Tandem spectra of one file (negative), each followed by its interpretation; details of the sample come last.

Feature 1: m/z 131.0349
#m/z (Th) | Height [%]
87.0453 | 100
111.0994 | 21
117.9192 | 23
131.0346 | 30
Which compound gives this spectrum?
Likely formula C5H8O4 ([M-H]-, ion C5H7O4-). (p = 0.99). tR 175 s. CE 57.
Structure candidates for C5H8O4 [M-H]-, most likely first: 0.06 Glutaric acid, O=C(O)CCCC(=O)O; 0.05 Dimethylmalonic acid, CC(C)(C(=O)O)C(=O)O; 0.03 2,3-dihydroxypent-2-enoic acid, CCC(O)=C(O)C(=O)O; 0.86 other
Fragment ions: 87.0453 C4H7O2- loss of CO2; 131.0346 C5H7O4- (precursor)

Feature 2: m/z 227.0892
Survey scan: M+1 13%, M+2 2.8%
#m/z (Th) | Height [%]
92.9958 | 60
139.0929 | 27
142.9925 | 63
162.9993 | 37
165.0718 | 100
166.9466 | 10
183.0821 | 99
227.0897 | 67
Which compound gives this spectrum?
Unassigned. tR 181 s. CE 57.

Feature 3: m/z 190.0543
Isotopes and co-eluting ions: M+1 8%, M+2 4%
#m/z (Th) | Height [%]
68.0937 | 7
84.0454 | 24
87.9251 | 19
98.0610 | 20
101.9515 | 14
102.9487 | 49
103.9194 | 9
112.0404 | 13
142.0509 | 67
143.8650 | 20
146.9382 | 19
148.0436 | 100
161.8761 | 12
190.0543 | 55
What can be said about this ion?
C7H13NO3S, seen as [M-H]-; assigned to N-acetyl-dl-methionine, CSCCC(NC(C)=O)C(=O)O. Likely class: Carboxylic acids and derivatives. (p = 1.00). tR 179 s. CE 57.
Structure candidates for C7H13NO3S [M-H]-, most likely first: 1.00 N-acetyl-dl-methionine, CSCCC(NC(C)=O)C(=O)O; 0.00 other
Fragment ions: 84.0454 C4H6NO-; 98.0610 C5H8NO- loss of C2H4O2S; 112.0404 C5H6NO2- loss of C2H6OS; 142.0509 C6H8NO3- loss of CH4S; 148.0436 C5H10NO2S- loss of C2H2O; 190.0543 C7H12NO3S- (precursor)

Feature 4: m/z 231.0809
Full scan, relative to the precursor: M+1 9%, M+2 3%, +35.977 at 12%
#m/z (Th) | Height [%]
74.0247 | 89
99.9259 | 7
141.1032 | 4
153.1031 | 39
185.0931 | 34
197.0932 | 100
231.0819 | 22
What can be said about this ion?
Likely formula C9H16N2O3S ([M-H]-, ion C9H15N2O3S-). Likely class: Carboxylic acids and derivatives. (p = 0.99). tR 177 s. CE 57.
Structure candidates for C9H16N2O3S [M-H]-, most likely first: 0.09 CCCC1NC(C(=O)NCC(=O)O)CS1 (in silico); 0.05 CC(C)C1NC(C(=O)NCC(=O)O)CS1 (in silico); 0.86 other
Fragment ions: 74.0247 C2H4NO2-; 141.1032 C7H13N2O- loss of C2H2O2S; 153.1031 C8H13N2O- loss of CH2O2S; 185.0931 C8H13N2O3- loss of CH2S; 197.0932 C9H13N2O3- loss of H2S; 231.0819 C9H15N2O3S- (precursor)

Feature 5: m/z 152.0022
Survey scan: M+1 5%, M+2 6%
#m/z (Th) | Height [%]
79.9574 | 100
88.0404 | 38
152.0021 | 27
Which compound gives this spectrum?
Likely formula C3H7NO4S ([M-H]-, ion C3H6NO4S-). (p = 0.90). tR 178 s. CE 57.
Structure candidates for C3H7NO4S [M-H]-, most likely first: 0.22 2-(methylamino)-2-oxoethanesulfonic acid, CNC(=O)CS(=O)(=O)O; 0.06 1-amino-1-oxopropane-2-sulfonic acid, CC(C(N)=O)S(=O)(=O)O; 0.72 other
Fragment ions: 88.0404 C3H6NO2- loss of O2S; 152.0021 C3H6NO4S- (precursor)

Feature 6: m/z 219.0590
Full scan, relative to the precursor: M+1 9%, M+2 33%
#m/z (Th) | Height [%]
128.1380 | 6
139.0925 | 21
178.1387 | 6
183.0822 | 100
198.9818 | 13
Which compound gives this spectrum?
C10H13ClFO2- fits the precursor and fragments; [M-H]- of C10H14ClFO2. Structure not assigned. tR 171 s. CE 57.
Fragment ions: 139.0925 C9H12F- loss of CHClO2; 183.0822 C10H12FO2- loss of HCl

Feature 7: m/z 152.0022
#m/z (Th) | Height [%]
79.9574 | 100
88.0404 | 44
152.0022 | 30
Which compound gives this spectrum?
Likely formula C3H7NO4S ([M-H]-, ion C3H6NO4S-). (p = 0.91). tR 183 s. CE 57.
Structure candidates for C3H7NO4S [M-H]-, most likely first: 0.23 2-(methylamino)-2-oxoethanesulfonic acid, CNC(=O)CS(=O)(=O)O; 0.05 1-amino-1-oxopropane-2-sulfonic acid, CC(C(N)=O)S(=O)(=O)O; 0.72 other
Fragment ions: 88.0404 C3H6NO2- loss of O2S; 152.0022 C3H6NO4S- (precursor)

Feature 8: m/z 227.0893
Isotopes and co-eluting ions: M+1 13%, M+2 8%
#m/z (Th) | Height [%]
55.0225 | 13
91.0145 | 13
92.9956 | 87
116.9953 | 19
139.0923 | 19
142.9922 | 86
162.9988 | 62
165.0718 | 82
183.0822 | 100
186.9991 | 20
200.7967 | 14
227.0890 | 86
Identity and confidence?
Not annotated. tR 172 s. CE 57.

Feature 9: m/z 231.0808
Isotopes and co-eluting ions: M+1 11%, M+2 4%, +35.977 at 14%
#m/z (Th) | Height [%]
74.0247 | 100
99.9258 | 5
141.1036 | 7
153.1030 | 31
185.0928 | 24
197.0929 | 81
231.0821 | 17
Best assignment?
Likely formula C9H16N2O3S ([M-H]-, ion C9H15N2O3S-). Likely class: Carboxylic acids and derivatives. (p = 0.99). tR 182 s. CE 57.
Structure candidates for C9H16N2O3S [M-H]-, most likely first: 0.09 CCCC1NC(C(=O)NCC(=O)O)CS1 (in silico); 0.05 CC(C)C1NC(C(=O)NCC(=O)O)CS1 (in silico); 0.86 other
Fragment ions: 74.0247 C2H4NO2-; 141.1036 C7H13N2O- loss of C2H2O2S; 153.1030 C8H13N2O- loss of CH2O2S; 185.0928 C8H13N2O3- loss of CH2S; 197.0929 C9H13N2O3- loss of H2S; 231.0821 C9H15N2O3S- (precursor)

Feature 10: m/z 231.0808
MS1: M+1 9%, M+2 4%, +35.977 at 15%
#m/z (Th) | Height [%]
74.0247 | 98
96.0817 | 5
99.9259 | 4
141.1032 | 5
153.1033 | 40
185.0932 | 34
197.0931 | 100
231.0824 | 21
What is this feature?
Likely formula C9H16N2O3S ([M-H]-, ion C9H15N2O3S-). Likely class: Carboxylic acids and derivatives. (p = 0.99). tR 173 s. CE 57.
Structure candidates for C9H16N2O3S [M-H]-, most likely first: 0.09 CCCC1NC(C(=O)NCC(=O)O)CS1 (in silico); 0.05 CC(C)C1NC(C(=O)NCC(=O)O)CS1 (in silico); 0.86 other
Fragment ions: 74.0247 C2H4NO2-; 96.0817 C6H10N-; 141.1032 C7H13N2O- loss of C2H2O2S; 153.1033 C8H13N2O- loss of CH2O2S; 185.0932 C8H13N2O3- loss of CH2S; 197.0931 C9H13N2O3- loss of H2S; 231.0824 C9H15N2O3S- (precursor)

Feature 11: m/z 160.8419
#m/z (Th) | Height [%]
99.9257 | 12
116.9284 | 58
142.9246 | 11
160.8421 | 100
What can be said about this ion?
Unassigned. tR 181 s. CE 57.

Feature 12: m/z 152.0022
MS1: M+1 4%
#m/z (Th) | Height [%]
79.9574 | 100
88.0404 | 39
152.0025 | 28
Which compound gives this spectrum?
Likely formula C3H7NO4S ([M-H]-, ion C3H6NO4S-). (p = 0.90). tR 174 s. CE 57.
Structure candidates for C3H7NO4S [M-H]-, most likely first: 0.23 2-(methylamino)-2-oxoethanesulfonic acid, CNC(=O)CS(=O)(=O)O; 0.05 1-amino-1-oxopropane-2-sulfonic acid, CC(C(N)=O)S(=O)(=O)O; 0.03 3-amino-2-oxopropane-1-sulfonic acid, NCC(=O)CS(=O)(=O)O; 0.69 other
Fragment ions: 88.0404 C3H6NO2- loss of O2S; 152.0025 C3H6NO4S- (precursor)

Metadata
Source: Homo sapiens; Rickettsia parkeri
Mass spectrometer: Thermo Q Exactive HF hybrid Orbitrap
Sample: strain: A549; treatment: Rickettsia parkeri infection; time: 4 days; material: A549 cells; genotype: Rickettsia parkeri & human
Study: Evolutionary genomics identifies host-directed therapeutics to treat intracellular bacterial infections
